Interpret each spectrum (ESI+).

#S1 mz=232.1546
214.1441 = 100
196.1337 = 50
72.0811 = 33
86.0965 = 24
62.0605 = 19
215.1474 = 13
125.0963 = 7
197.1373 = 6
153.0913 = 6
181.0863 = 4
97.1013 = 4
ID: Composition C11H22NO4+; not identified further. Eluted at 152 s.
Peaks:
- m/z 62.0605 C2H8NO+
- m/z 72.0811 C4H10N+
- m/z 86.0965 C5H12N+
- m/z 97.1013 C7H13+
- m/z 125.0963 C8H13O+
- m/z 153.0913 C9H13O2+ (loss of C2H9NO2)
- m/z 196.1337 C11H18NO2+ (loss of 2 H2O)
- m/z 214.1441 C11H20NO3+ (loss of H2O)

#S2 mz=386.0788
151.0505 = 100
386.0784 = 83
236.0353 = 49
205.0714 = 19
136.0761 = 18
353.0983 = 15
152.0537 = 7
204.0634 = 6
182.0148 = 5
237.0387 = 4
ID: C16H15F3N3O3S+; most likely C16H14F3N3O3S as [M+H]+. No structure assigned. Class: Benzimidazoles. Eluted at 167 s.
Peaks:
- m/z 151.0505 C7H7N2O2+
- m/z 204.0634 C9H9F3NO+
- m/z 205.0714 C9H10F3NO+•
- m/z 353.0983 C16H14F3N3O3+•
- m/z 386.0784 precursor
Ranked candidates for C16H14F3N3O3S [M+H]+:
- Cc1c(OCC(F)(F)F)ccnc1CS(=O)c1nc2ccc(O)cc2[nH]1 15%
- Cc1c(OCC(F)(F)F)ccnc1CSc1nc2c(O)cc(O)cc2[nH]1 (in silico) 8%
- something else 77%

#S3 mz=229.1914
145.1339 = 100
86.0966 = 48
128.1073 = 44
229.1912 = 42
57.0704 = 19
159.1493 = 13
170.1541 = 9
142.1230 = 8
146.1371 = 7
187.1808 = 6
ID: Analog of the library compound (CCC(=O)NCCCCCNC(C)=O); mass difference +28.0313, +C2H4. Ion C12H25N2O2+, neutral C12H24N2O2. The scaffold is a hypothesis. Eluted at 155 s.
Peaks:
- m/z 86.0966 C5H12N+
- m/z 128.1073 C7H14NO+
- m/z 142.1230 C8H16NO+ (loss of C4H9NO)
- m/z 145.1339 C7H17N2O+ (loss of C5H8O)
- m/z 159.1493 C8H19N2O+ (loss of C4H6O)
- m/z 170.1541 C10H20NO+ (loss of C2H5NO)
- m/z 187.1808 C10H23N2O+ (loss of C2H2O)
- m/z 229.1912 precursor

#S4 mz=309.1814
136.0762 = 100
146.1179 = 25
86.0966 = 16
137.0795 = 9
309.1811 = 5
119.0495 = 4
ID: Level 3: related to the [M+H]+ ion of H-Tyr-Leu-OH, CC(C)CC(NC(=O)C(N)Cc1ccc(O)cc1)C(=O)O, with +CH2 (+14.0157 Da). Likely C16H24N2O4, observed as [M+H]+. Suggests one more CH2 (methylated form or homolog). Eluted at 163 s.
Peaks:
- m/z 86.0966 C5H12N+
- m/z 119.0495 C8H7O+
- m/z 136.0762 C8H10NO+
- m/z 146.1179 C7H16NO2+
- m/z 309.1811 precursor

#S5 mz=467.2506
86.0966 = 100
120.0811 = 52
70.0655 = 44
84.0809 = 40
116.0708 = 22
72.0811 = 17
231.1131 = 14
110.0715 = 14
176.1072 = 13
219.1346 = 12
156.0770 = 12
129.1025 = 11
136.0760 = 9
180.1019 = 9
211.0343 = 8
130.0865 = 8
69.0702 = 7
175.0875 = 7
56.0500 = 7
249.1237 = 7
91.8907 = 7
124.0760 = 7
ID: C22H35N4O7+; most likely C22H34N4O7 as [M+H]+. No structure assigned. Class: Polypeptides. Eluted at 152 s.
Peaks:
- m/z 56.0500 C3H6N+
- m/z 69.0702 C5H9+
- m/z 70.0655 C4H8N+
- m/z 72.0811 C4H10N+
- m/z 84.0809 C5H10N+
- m/z 86.0966 C5H12N+
- m/z 110.0715 C5H8N3+
- m/z 116.0708 C5H10NO2+
- m/z 120.0811 C8H10N+
- m/z 124.0760 C7H10NO+
- m/z 129.1025 C6H13N2O+
- m/z 130.0865 C6H12NO2+
- m/z 136.0760 C8H10NO+
- m/z 156.0770 C6H10N3O2+
- m/z 175.0875 C10H11N2O+
- m/z 176.1072 C11H14NO+
- m/z 180.1019 C10H14NO2+
- m/z 219.1346 C9H19N2O4+
- m/z 231.1131 C13H15N2O2+
- m/z 249.1237 C13H17N2O3+
Ranked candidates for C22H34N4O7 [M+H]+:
- CCC(C)C(NC(=O)C(NC(=O)C(N)Cc1ccccc1)C(C)O)C(=O)NC(CO)C(=O)O (in silico) 15%
- something else 85%

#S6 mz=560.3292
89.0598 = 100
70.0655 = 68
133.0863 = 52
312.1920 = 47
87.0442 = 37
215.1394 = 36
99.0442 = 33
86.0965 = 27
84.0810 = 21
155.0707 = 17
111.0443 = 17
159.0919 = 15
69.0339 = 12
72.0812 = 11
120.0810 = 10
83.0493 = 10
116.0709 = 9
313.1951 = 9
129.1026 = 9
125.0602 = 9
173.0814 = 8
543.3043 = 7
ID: Composition C24H50NO13+; not identified further. Eluted at 159 s.
Peaks:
- m/z 69.0339 C4H5O+
- m/z 83.0493 C5H7O+
- m/z 87.0442 C4H7O2+
- m/z 89.0598 C4H9O2+
- m/z 99.0442 C5H7O2+
- m/z 111.0443 C6H7O2+
- m/z 125.0602 C7H9O2+
- m/z 133.0863 C6H13O3+
- m/z 155.0707 C8H11O3+
- m/z 173.0814 C8H13O4+
- m/z 543.3043 C24H47O13+ (loss of NH3)

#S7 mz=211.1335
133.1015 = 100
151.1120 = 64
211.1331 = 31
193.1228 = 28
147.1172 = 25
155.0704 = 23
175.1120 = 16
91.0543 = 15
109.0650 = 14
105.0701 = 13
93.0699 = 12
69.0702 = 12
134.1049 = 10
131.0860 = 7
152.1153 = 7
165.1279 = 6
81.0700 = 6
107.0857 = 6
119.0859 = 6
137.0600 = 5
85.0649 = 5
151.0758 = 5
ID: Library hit: Jasmonic acid; C12H18O3; [M+H]+; C1(CC(=O)O)CCC(=O)C1CC=CCC. (Lipids and lipid-like molecules / Fatty Acyls). Eluted at 148 s.
Peaks:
- m/z 69.0702 C5H9+ from *CC=CCC
- m/z 81.0700 C6H9+
- m/z 85.0649 C5H9O+
- m/z 91.0543 C7H7+
- m/z 93.0699 C7H9+
- m/z 105.0701 C8H9+
- m/z 107.0857 C8H11+
- m/z 109.0650 C7H9O+
- m/z 119.0859 C9H11+ (loss of C3H8O3)
- m/z 131.0860 C10H11+ (loss of C2H8O3)
- m/z 133.1015 C10H13+ (loss of C2H6O3)
- m/z 137.0600 C8H9O2+ (loss of C4H10O)
- m/z 147.1172 C11H15+ (loss of CH2O2 + H2O)
- m/z 151.0758 C9H11O2+ (loss of C3H8O)
- m/z 151.1120 C10H15O+ from *C1CCC(=O)C1CC=CCC
- m/z 155.0704 C8H11O3+ from *CC1C(=O)CCC1CC(=O)O
- m/z 165.1279 C11H17O+ (loss of CH2O2)
- m/z 175.1120 C12H15O+ (loss of 2 H2O)
- m/z 193.1228 C12H17O2+ (loss of H2O)
- m/z 211.1331 precursor

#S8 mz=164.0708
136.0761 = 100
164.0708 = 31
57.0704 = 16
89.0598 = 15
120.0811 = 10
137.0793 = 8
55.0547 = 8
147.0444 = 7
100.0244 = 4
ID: Composition C9H10NO2+; not identified further. Eluted at 163 s.
Peaks:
- m/z 55.0547 C4H7+
- m/z 120.0811 C8H10N+ (loss of CO2)
- m/z 136.0761 C8H10NO+ (loss of CO)
- m/z 147.0444 C9H7O2+ (loss of NH3)
- m/z 164.0708 precursor

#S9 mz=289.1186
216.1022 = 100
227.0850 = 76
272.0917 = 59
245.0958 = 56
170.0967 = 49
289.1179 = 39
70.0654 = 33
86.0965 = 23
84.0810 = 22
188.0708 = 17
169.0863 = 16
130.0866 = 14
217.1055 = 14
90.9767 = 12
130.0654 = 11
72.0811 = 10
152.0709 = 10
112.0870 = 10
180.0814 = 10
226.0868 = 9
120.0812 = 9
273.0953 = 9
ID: C15H17N2O4+; most likely C15H16N2O4 as [M+H]+. No structure assigned. Class: Harmala alkaloids. Eluted at 144 s.
Peaks:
- m/z 70.0654 C4H8N+
- m/z 72.0811 C4H10N+
- m/z 84.0810 C5H10N+
- m/z 86.0965 C5H12N+
- m/z 120.0812 C8H10N+
- m/z 130.0654 C9H8N+
- m/z 130.0866 C6H12NO2+
- m/z 152.0709 C8H10NO2+
- m/z 169.0863 C9H13O3+
- m/z 170.0967 C12H12N+
- m/z 180.0814 C13H10N+
- m/z 188.0708 C11H10NO2+
- m/z 216.1022 C13H14NO2+ (loss of C2H3NO2)
- m/z 226.0868 C14H12NO2+ (loss of CH5NO2)
- m/z 272.0917 C15H14NO4+ (loss of NH3)
- m/z 289.1179 precursor
Ranked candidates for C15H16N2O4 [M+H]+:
- O=C(O)CCC1NC(C(=O)O)Cc2c1[nH]c1ccccc21 50%
- O=C(O)CCC1(C(=O)O)NCCc2c1[nH]c1ccccc21 5%
- something else 45%

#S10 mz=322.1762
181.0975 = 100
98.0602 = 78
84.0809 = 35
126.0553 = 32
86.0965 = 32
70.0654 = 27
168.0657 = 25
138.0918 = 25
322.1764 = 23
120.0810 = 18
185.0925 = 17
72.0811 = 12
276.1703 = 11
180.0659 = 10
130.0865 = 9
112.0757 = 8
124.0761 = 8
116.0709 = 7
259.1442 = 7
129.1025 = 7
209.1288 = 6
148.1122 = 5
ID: Composition C16H24N3O4+; not identified further. Eluted at 142 s.
Peaks:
- m/z 70.0654 C4H8N+
- m/z 72.0811 C4H10N+
- m/z 84.0809 C5H10N+
- m/z 86.0965 C5H12N+
- m/z 98.0602 C5H8NO+
- m/z 112.0757 C6H10NO+
- m/z 116.0709 C5H10NO2+
- m/z 120.0810 C8H10N+
- m/z 124.0761 C7H10NO+
- m/z 126.0553 C6H8NO2+
- m/z 129.1025 C6H13N2O+
- m/z 130.0865 C6H12NO2+
- m/z 138.0918 C8H12NO+
- m/z 148.1122 C10H14N+
- m/z 168.0657 C8H10NO3+
- m/z 180.0659 C9H10NO3+
- m/z 181.0975 C9H13N2O2+
- m/z 185.0925 C8H13N2O3+
- m/z 209.1288 C11H17N2O2+
- m/z 259.1442 C15H19N2O2+ (loss of CH5NO2)
- m/z 276.1703 C15H22N3O2+ (loss of CH2O2)
- m/z 322.1764 precursor

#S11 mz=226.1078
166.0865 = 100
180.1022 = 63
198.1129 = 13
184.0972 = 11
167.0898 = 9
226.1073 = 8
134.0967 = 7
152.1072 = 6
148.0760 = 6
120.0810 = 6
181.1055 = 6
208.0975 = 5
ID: C11H16NO4+; most likely C11H15NO4 as [M+H]+. No structure assigned. Eluted at 157 s.
Peaks:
- m/z 120.0810 C8H10N+
- m/z 134.0967 C9H12N+ (loss of C2H4O4)
- m/z 148.0760 C9H10NO+ (loss of C2H6O3)
- m/z 152.1072 C9H14NO+ (loss of C2H2O3)
- m/z 166.0865 C9H12NO2+ (loss of C2H4O2)
- m/z 180.1022 C10H14NO2+ (loss of CH2O2)
- m/z 184.0972 C9H14NO3+ (loss of C2H2O)
- m/z 198.1129 C10H16NO3+ (loss of CO)
- m/z 208.0975 C11H14NO3+ (loss of H2O)
- m/z 226.1073 precursor

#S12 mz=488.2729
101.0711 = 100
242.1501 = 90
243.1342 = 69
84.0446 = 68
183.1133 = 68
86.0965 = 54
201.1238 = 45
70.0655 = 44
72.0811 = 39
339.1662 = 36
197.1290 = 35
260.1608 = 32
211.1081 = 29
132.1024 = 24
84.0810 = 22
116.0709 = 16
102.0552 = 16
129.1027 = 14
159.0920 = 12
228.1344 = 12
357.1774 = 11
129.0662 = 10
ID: C21H38N5O8+; most likely C21H37N5O8 as [M+H]+. No structure assigned. Eluted at 147 s.
Peaks:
- m/z 70.0655 C4H8N+
- m/z 72.0811 C4H10N+
- m/z 84.0446 C4H6NO+
- m/z 84.0810 C5H10N+
- m/z 86.0965 C5H12N+
- m/z 101.0711 C4H9N2O+
- m/z 102.0552 C4H8NO2+
- m/z 116.0709 C5H10NO2+
- m/z 129.0662 C5H9N2O2+
- m/z 129.1027 C6H13N2O+
- m/z 132.1024 C6H14NO2+
- m/z 159.0920 C10H11N2+
- m/z 183.1133 C9H15N2O2+
- m/z 197.1290 C10H17N2O2+
- m/z 201.1238 C9H17N2O3+
- m/z 211.1081 C10H15N2O3+
- m/z 228.1344 C10H18N3O3+
- m/z 242.1501 C11H20N3O3+
- m/z 243.1342 C11H19N2O4+
- m/z 260.1608 C11H22N3O4+
- m/z 339.1662 C15H23N4O5+
- m/z 357.1774 C15H25N4O6+

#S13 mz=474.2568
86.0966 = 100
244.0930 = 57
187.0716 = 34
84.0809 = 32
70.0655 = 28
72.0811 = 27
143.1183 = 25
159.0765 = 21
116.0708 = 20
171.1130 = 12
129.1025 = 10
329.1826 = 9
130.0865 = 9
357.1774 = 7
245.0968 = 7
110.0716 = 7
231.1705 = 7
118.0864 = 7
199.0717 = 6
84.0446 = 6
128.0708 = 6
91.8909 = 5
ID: C20H36N5O8+; most likely C20H35N5O8 as [M+H]+. No structure assigned. Class: Polypeptides. Eluted at 139 s.
Peaks:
- m/z 70.0655 C4H8N+
- m/z 72.0811 C4H10N+
- m/z 84.0446 C4H6NO+
- m/z 84.0809 C5H10N+
- m/z 86.0966 C5H12N+
- m/z 110.0716 C5H8N3+
- m/z 116.0708 C5H10NO2+
- m/z 118.0864 C5H12NO2+
- m/z 128.0708 C6H10NO2+
- m/z 129.1025 C6H13N2O+
- m/z 130.0865 C6H12NO2+
- m/z 143.1183 C7H15N2O+
- m/z 159.0765 C6H11N2O3+
- m/z 171.1130 C8H15N2O2+
- m/z 187.0716 C7H11N2O4+
- m/z 199.0717 C8H11N2O4+
- m/z 231.1705 C11H23N2O3+
- m/z 244.0930 C9H14N3O5+
- m/z 329.1826 C14H25N4O5+
- m/z 357.1774 C15H25N4O6+

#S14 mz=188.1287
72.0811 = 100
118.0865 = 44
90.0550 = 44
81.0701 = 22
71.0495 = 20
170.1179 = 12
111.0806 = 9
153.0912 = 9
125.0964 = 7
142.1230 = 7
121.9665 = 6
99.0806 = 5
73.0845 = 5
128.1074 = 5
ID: Composition C9H18NO3+; not identified further. Class: Carboxylic acids and derivatives. Eluted at 159 s.
Peaks:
- m/z 71.0495 C4H7O+
- m/z 72.0811 C4H10N+
- m/z 81.0701 C6H9+
- m/z 90.0550 C3H8NO2+ (loss of C6H10O)
- m/z 99.0806 C6H11O+ (loss of C3H7NO2)
- m/z 111.0806 C7H11O+ (loss of C2H7NO2)
- m/z 118.0865 C5H12NO2+ (loss of C4H6O)
- m/z 125.0964 C8H13O+ (loss of CH5NO2)
- m/z 128.1074 C7H14NO+ (loss of C2H4O2)
- m/z 142.1230 C8H16NO+ (loss of CH2O2)
- m/z 153.0912 C9H13O2+ (loss of H2O + NH3)
- m/z 170.1179 C9H16NO2+ (loss of H2O)

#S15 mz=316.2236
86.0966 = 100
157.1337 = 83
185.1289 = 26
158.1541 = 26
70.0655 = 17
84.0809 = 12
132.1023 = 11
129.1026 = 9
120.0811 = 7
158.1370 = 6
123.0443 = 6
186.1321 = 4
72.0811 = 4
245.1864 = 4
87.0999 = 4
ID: C15H30N3O4+; most likely C15H29N3O4 as [M+H]+. No structure assigned. Eluted at 155 s.
Peaks:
- m/z 70.0655 C4H8N+
- m/z 72.0811 C4H10N+
- m/z 84.0809 C5H10N+
- m/z 86.0966 C5H12N+
- m/z 120.0811 C8H10N+
- m/z 123.0443 C7H7O2+
- m/z 129.1026 C6H13N2O+
- m/z 132.1023 C6H14NO2+
- m/z 157.1337 C8H17N2O+
- m/z 158.1541 C9H20NO+
- m/z 185.1289 C9H17N2O2+
- m/z 245.1864 C12H25N2O3+ (loss of C3H5NO)
Ranked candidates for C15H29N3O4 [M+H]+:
- Ala-Ile-Ile, CCC(C)C(NC(=O)C(NC(=O)C(C)N)C(C)CC)C(=O)O 8%
- Ala-Ile-Leu, CCC(C)C(NC(=O)C(C)N)C(=O)NC(CC(C)C)C(=O)O 6%
- Ala-Leu-Ile, CCC(C)C(NC(=O)C(CC(C)C)NC(=O)C(C)N)C(=O)O 5%
- Ala-Leu-Leu, CC(C)CC(NC(=O)C(CC(C)C)NC(=O)C(C)N)C(=O)O 3%
- something else 78%

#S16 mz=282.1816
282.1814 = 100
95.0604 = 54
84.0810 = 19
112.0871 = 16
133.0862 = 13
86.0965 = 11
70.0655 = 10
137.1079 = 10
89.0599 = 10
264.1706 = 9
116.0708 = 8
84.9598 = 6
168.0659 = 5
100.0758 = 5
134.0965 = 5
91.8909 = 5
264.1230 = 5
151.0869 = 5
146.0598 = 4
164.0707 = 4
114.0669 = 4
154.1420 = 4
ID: C14H24N3O3+; most likely C14H23N3O3 as [M+H]+. No structure assigned. Eluted at 138 s.
Peaks:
- m/z 70.0655 C4H8N+
- m/z 84.0810 C5H10N+
- m/z 86.0965 C5H12N+
- m/z 95.0604 C5H7N2+
- m/z 100.0758 C5H10NO+
- m/z 112.0871 C5H10N3+
- m/z 114.0669 C4H8N3O+
- m/z 116.0708 C5H10NO2+
- m/z 134.0965 C9H12N+
- m/z 137.1079 C8H13N2+
- m/z 146.0598 C9H8NO+
- m/z 151.0869 C8H11N2O+
- m/z 164.0707 C9H10NO2+
- m/z 168.0659 C8H10NO3+
- m/z 264.1706 C14H22N3O2+ (loss of H2O)
- m/z 282.1814 precursor

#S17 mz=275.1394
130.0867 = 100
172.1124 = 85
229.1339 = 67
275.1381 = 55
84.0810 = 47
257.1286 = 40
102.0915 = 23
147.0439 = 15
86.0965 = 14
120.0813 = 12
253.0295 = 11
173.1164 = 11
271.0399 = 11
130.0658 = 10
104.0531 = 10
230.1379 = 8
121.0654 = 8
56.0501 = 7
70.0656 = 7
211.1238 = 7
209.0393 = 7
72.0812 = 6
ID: C15H19N2O3+; most likely C15H18N2O3 as [M+H]+. No structure assigned. Eluted at 158 s.
Peaks:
- m/z 56.0501 C3H6N+
- m/z 70.0656 C4H8N+
- m/z 72.0812 C4H10N+
- m/z 84.0810 C5H10N+
- m/z 86.0965 C5H12N+
- m/z 102.0915 C5H12NO+
- m/z 120.0813 C8H10N+
- m/z 121.0654 C8H9O+
- m/z 130.0658 C9H8N+
- m/z 130.0867 C6H12NO2+
- m/z 147.0439 C9H7O2+
- m/z 172.1124 C12H14N+
- m/z 211.1238 C14H15N2+ (loss of CH2O2 + H2O)
- m/z 229.1339 C14H17N2O+ (loss of CH2O2)
- m/z 257.1286 C15H17N2O2+ (loss of H2O)
- m/z 275.1381 precursor

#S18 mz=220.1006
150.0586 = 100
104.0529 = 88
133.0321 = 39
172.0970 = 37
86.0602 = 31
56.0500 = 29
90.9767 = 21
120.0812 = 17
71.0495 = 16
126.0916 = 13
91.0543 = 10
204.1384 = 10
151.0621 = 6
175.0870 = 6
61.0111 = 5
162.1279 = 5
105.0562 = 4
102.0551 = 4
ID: Formula C9H17NO3S, ion [M+H]+. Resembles Met-C4:0 (CCCC(=O)NC(CCSC)C(=O)O) but not peak for peak; possibly an isomer. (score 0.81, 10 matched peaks). Eluted at 161 s.
Peaks:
- m/z 56.0500 C3H6N+
- m/z 61.0111 C2H5S+
- m/z 71.0495 C4H7O+
- m/z 102.0551 C4H8NO2+
- m/z 104.0529 C4H10NS+
- m/z 126.0916 C7H12NO+ (loss of C2H6O2S)
- m/z 133.0321 C5H9O2S+ (loss of C4H9NO)
- m/z 150.0586 C5H12NO2S+ (loss of C4H6O)
- m/z 172.0970 C8H14NO3+ (loss of CH4S)

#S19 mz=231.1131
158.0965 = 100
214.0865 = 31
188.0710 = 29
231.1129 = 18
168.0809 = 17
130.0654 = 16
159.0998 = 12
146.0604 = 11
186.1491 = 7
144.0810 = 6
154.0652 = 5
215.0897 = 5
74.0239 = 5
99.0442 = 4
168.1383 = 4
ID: Putatively Tetrahydroharman-3-carboxylic acid (C13H14N2O2, [M+H]+): CC1NC(C(=O)O)Cc2c1[nH]c1ccccc21. Class: Alkaloids and derivatives / Harmala alkaloids. Eluted at 141 s.
Peaks:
- m/z 74.0239 C2H4NO2+
- m/z 130.0654 C9H8N+ indolylmethyl (quinolinium)
- m/z 144.0810 C10H10N+ (loss of C3H5NO2)
- m/z 146.0604 C9H8NO+ (loss of C4H7NO)
- m/z 154.0652 C11H8N+ (loss of C2H7NO2)
- m/z 158.0965 C11H12N+ (loss of C2H3NO2)
- m/z 168.0809 C12H10N+ (loss of CH5NO2)
- m/z 188.0710 C11H10NO2+ (loss of C2H5N)
- m/z 214.0865 C13H12NO2+ (loss of NH3)
- m/z 231.1129 precursor

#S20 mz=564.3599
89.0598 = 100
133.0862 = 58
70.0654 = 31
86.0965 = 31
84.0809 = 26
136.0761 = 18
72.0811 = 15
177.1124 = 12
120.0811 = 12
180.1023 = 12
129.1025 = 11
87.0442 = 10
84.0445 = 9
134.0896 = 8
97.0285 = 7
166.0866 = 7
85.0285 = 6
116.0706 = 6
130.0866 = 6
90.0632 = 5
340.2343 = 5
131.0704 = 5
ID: Composition C24H54NO13+; not identified further. Class: Organooxygen compounds. Eluted at 165 s.
Peaks:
- m/z 85.0285 C4H5O2+
- m/z 87.0442 C4H7O2+
- m/z 89.0598 C4H9O2+
- m/z 97.0285 C5H5O2+
- m/z 131.0704 C6H11O3+
- m/z 133.0862 C6H13O3+
- m/z 166.0866 C9H12NO2+
- m/z 177.1124 C8H17O4+
- m/z 180.1023 C10H14NO2+
- m/z 340.2343 C15H34NO7+

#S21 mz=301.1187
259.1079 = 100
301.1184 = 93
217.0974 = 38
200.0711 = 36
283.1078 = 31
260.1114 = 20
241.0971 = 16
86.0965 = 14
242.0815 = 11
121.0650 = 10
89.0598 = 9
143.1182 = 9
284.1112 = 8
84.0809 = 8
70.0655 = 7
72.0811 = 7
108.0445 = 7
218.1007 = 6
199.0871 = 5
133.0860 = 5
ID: C16H17N2O4+; most likely C16H16N2O4 as [M+H]+. No structure assigned. Class: Benzene and substituted derivatives. Eluted at 138 s.
Peaks:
- m/z 70.0655 C4H8N+
- m/z 72.0811 C4H10N+
- m/z 84.0809 C5H10N+
- m/z 108.0445 C6H6NO+
- m/z 121.0650 C8H9O+
- m/z 199.0871 C12H11N2O+
- m/z 200.0711 C12H10NO2+
- m/z 217.0974 C12H13N2O2+ (loss of C4H4O2)
- m/z 241.0971 C14H13N2O2+ (loss of C2H4O2)
- m/z 242.0815 C14H12NO3+ (loss of C2H5NO)
- m/z 259.1079 C14H15N2O3+ (loss of C2H2O)
- m/z 283.1078 C16H15N2O3+ (loss of H2O)
- m/z 301.1184 precursor
Ranked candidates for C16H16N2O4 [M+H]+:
- CC(=O)Nc1ccc(O)c(-c2cc(NC(C)=O)ccc2O)c1 27%
- CC(=O)Nc1cc(-c2ccc(O)c(NC(C)=O)c2)ccc1O 15%
- CC(=O)c1ccc(O)c(-c2cc(C(C)=O)c(N)c(N)c2O)c1 5%
- something else 53%

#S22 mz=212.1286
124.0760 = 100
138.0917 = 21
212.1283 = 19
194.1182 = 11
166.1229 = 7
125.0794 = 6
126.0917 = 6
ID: Composition C11H18NO3+; not identified further. Eluted at 153 s.
Peaks:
- m/z 124.0760 C7H10NO+ (loss of C4H8O2)
- m/z 126.0917 C7H12NO+ (loss of C4H6O2)
- m/z 138.0917 C8H12NO+ (loss of C3H6O2)
- m/z 166.1229 C10H16NO+ (loss of CH2O2)
- m/z 194.1182 C11H16NO2+ (loss of H2O)
- m/z 212.1283 precursor

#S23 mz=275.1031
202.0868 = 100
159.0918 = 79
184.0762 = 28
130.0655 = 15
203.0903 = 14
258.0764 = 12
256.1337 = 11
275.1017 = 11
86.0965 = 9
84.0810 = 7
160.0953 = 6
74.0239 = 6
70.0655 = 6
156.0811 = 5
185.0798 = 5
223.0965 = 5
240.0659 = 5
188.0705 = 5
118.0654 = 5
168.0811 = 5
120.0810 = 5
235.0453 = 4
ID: C14H15N2O4+; most likely C14H14N2O4 as [M+H]+. No structure assigned. Eluted at 150 s.
Peaks:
- m/z 70.0655 C4H8N+
- m/z 74.0239 C2H4NO2+
- m/z 84.0810 C5H10N+
- m/z 118.0654 C8H8N+
- m/z 120.0810 C8H10N+
- m/z 130.0655 C9H8N+
- m/z 156.0811 C11H10N+
- m/z 159.0918 C10H11N2+
- m/z 168.0811 C12H10N+
- m/z 184.0762 C12H10NO+ (loss of C2H5NO3)
- m/z 188.0705 C11H10NO2+ (loss of C3H5NO2)
- m/z 202.0868 C12H12NO2+ (loss of C2H3NO2)
- m/z 240.0659 C14H10NO3+ (loss of H2O + NH3)
- m/z 258.0764 C14H12NO4+ (loss of NH3)
- m/z 275.1017 precursor
Ranked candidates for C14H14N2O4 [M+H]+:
- CC1(C(=O)O)NC(C(=O)O)Cc2c1[nH]c1ccccc21 31%
- O=C(O)CC1NC(C(=O)O)Cc2c1[nH]c1ccccc21 (in silico) 9%
- 3-(1H-indol-3-yl)-2-(2-oxopropanoylamino)propanoic acid, CC(=O)C(=O)NC(Cc1c[nH]c2ccccc12)C(=O)O (in silico) 3%
- something else 57%

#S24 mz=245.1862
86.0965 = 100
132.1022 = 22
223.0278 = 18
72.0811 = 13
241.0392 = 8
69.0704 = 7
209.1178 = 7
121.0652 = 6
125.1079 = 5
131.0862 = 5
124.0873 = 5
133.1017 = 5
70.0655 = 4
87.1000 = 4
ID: Level 3: C12H24N2O3 | [M+H]+ | H-Leu-Ile-OH or isomer | CCC(C)C(NC(=O)C(N)CC(C)C)C(=O)O. (Carboxylic acids and derivatives). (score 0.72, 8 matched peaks). Eluted at 151 s.
Peaks:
- m/z 69.0704 C5H9+
- m/z 70.0655 C4H8N+
- m/z 72.0811 C4H10N+
- m/z 86.0965 C5H12N+
- m/z 132.1022 C6H14NO2+
- m/z 133.1017 C10H13+

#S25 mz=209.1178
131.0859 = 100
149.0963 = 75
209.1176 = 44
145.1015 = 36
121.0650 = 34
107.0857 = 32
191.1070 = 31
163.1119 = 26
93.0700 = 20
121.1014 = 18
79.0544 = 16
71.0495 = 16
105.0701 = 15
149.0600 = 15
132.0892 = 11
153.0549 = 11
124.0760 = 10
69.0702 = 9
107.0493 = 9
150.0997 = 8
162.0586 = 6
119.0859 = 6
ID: Composition C12H17O3+; not identified further. Eluted at 150 s.
Peaks:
- m/z 69.0702 C5H9+
- m/z 71.0495 C4H7O+
- m/z 79.0544 C6H7+
- m/z 93.0700 C7H9+
- m/z 105.0701 C8H9+
- m/z 107.0493 C7H7O+
- m/z 107.0857 C8H11+
- m/z 119.0859 C9H11+ (loss of C3H6O3)
- m/z 121.0650 C8H9O+ (loss of C4H8O2)
- m/z 121.1014 C9H13+ (loss of C3H4O3)
- m/z 131.0859 C10H11+ (loss of C2H6O3)
- m/z 145.1015 C11H13+ (loss of CH2O2 + H2O)
- m/z 149.0600 C9H9O2+ (loss of C3H8O)
- m/z 149.0963 C10H13O+ (loss of C2H4O2)
- m/z 153.0549 C8H9O3+ (loss of C4H8)
- m/z 163.1119 C11H15O+ (loss of CH2O2)
- m/z 191.1070 C12H15O2+ (loss of H2O)
- m/z 209.1176 precursor

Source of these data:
Organism or sample type: Homo sapiens
Instrument: Q Exactive
Preparation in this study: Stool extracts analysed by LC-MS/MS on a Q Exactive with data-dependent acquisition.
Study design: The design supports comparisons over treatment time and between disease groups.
Sample: time: week 2; clinical group: Crohn's disease; material: feces
Title: Untargeted Metabolomics Samples UCSD
Tags: untargeted metabolomics, LCMS
